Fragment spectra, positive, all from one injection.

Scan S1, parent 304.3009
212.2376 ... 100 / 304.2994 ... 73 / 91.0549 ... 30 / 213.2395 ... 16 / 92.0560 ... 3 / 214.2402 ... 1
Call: Benzododecinium, CCCCCCCCCCCC[N+](C)(C)Cc1ccccc1 or a close isomer (C21H38N, [M]+). Class: Benzene and substituted derivatives. Eluted at 7.8 min.
Possible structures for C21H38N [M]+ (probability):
Benzododecinium, CCCCCCCCCCCC[N+](C)(C)Cc1ccccc1, p=0.97
other, p=0.03
Peaks:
91.0549 C7H7+
212.2376 C14H30N+
304.2994 precursor

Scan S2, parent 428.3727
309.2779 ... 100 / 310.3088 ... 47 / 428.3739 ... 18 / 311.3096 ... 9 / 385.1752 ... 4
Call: The ion is C25H50NO4+. Eluted at 8.4 min.
Possible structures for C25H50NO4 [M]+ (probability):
CCCCCCCCC=CCCCCCCCC(=O)OCC[N+](C)(CCO)CCO, p=0.19
other, p=0.81
Peaks:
309.2779 C20H37O2+
310.3088 C20H40NO+
428.3739 precursor

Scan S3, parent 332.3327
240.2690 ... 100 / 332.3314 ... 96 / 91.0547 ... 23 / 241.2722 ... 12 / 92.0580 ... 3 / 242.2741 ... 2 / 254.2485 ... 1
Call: Benzyl-dimethyl-tetradecylammonium, CCCCCCCCCCCCCC[N+](C)(C)Cc1ccccc1 or a close isomer (C23H42N, [M]+). Class: Benzene and substituted derivatives. Eluted at 8.5 min.
Possible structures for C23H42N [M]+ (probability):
Benzyl-dimethyl-tetradecylammonium, CCCCCCCCCCCCCC[N+](C)(C)Cc1ccccc1, p=0.97
other, p=0.03
Peaks:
91.0547 C7H7+
240.2690 C16H34N+
332.3314 precursor

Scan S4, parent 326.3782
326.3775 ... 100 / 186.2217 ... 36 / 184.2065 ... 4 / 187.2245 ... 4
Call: Didecyl-dimethylammonium, CCCCCCCCCC[N+](C)(C)CCCCCCCCCC or a close isomer (C22H48N, [M]+). Class: Organonitrogen compounds. Eluted at 8.8 min.
Possible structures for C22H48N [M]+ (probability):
Didecyl-dimethylammonium, CCCCCCCCCC[N+](C)(C)CCCCCCCCCC, p=0.96
other, p=0.04
Peaks:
184.2065 C12H26N+
186.2217 C12H28N+
326.3775 precursor

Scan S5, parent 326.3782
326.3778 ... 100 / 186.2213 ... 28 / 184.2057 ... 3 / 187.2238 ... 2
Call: Didecyl-dimethylammonium, CCCCCCCCCC[N+](C)(C)CCCCCCCCCC or a close isomer (C22H48N, [M]+). Class: Organonitrogen compounds. Eluted at 8.8 min.
Possible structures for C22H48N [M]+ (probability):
Didecyl-dimethylammonium, CCCCCCCCCC[N+](C)(C)CCCCCCCCCC, p=0.96
other, p=0.04
Peaks:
184.2057 C12H26N+
186.2213 C12H28N+
326.3778 precursor

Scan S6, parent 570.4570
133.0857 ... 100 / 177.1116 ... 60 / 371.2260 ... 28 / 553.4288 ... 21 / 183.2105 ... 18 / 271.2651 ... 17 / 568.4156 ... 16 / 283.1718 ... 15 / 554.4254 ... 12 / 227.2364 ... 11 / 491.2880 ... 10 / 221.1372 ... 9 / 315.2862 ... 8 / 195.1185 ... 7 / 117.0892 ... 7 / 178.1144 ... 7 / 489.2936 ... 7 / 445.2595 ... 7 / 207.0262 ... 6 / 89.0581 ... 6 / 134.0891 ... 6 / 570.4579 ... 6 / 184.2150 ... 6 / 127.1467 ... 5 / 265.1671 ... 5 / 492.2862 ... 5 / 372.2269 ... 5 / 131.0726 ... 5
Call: Likely formula C29H60O9 ([M+NH4]+, ion C29H64NO9+). Class: Organooxygen compounds. Eluted at 9.2 min.
Possible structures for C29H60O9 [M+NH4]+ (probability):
CCCCCCCCCCCCCOCCOCCOCCOCCOCCOCCOCCOCCO, p=0.28
CC(C)CCCCCCCCCCOCCOCCOCCOCCOCCOCCOCCOCCO, p=0.10
other, p=0.62
Peaks:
89.0581 C4H9O2+
117.0892 C6H13O2+
127.1467 C9H19+
183.2105 C13H27+
195.1185 C15H15+
221.1372 C10H21O5+
227.2364 C15H31O+
271.2651 C17H35O2+
371.2260 C16H35O9+
553.4288 C29H61O9+
554.4254 C28H60NO9+
570.4579 precursor

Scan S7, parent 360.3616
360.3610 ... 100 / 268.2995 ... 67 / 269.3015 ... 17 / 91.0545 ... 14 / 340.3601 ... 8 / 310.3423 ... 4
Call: Cetalkonium, CCCCCCCCCCCCCCCC[N+](C)(C)Cc1ccccc1 or a close isomer (C25H46N, [M]+). Class: Benzene and substituted derivatives. Eluted at 9.2 min.
Possible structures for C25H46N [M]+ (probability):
Cetalkonium, CCCCCCCCCCCCCCCC[N+](C)(C)Cc1ccccc1, p=0.96
other, p=0.04
Peaks:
91.0545 C7H7+
268.2995 C18H38N+
360.3610 precursor

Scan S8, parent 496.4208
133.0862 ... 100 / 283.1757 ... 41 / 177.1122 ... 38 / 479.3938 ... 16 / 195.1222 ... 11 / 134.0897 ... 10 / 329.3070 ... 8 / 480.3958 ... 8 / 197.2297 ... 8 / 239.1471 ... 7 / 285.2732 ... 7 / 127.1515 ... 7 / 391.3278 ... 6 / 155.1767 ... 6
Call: Likely formula C26H54O7 ([M+NH4]+, ion C26H58NO7+). Class: Organooxygen compounds. Eluted at 9.7 min.
Possible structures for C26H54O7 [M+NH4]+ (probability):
3,6,9,12,15,18-Hexaoxadotriacontan-1-ol, CCCCCCCCCCCCCCOCCOCCOCCOCCOCCOCCO, p=0.43
CCCCCCCCCCCCC(C)OCCOCCOCCOCCOCCOCCO (in silico), p=0.07
other, p=0.50
Peaks:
195.1222 C8H19O5+
239.1471 C10H23O6+
283.1757 C12H27O7+
479.3938 C26H55O7+

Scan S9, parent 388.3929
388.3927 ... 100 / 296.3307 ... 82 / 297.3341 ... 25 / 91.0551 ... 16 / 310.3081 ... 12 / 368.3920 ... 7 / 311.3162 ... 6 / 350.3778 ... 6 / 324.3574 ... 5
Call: N-Benzyldimethylstearyl ammonium, CCCCCCCCCCCCCCCCCC[N+](C)(C)Cc1ccccc1 or a close isomer (C27H50N, [M]+). Class: Benzene and substituted derivatives. Eluted at 9.9 min.
Possible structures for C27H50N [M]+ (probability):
N-Benzyldimethylstearyl ammonium, CCCCCCCCCCCCCCCCCC[N+](C)(C)Cc1ccccc1, p=0.91
other, p=0.09
Peaks:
91.0551 C7H7+
296.3307 C20H42N+
350.3778 C24H48N+
388.3927 precursor

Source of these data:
Organism listed for the study: Homo sapiens
Mass spectrometer: maXis
Sample: material: child mattress dust; health: no asthma
Project: Mattress Dust
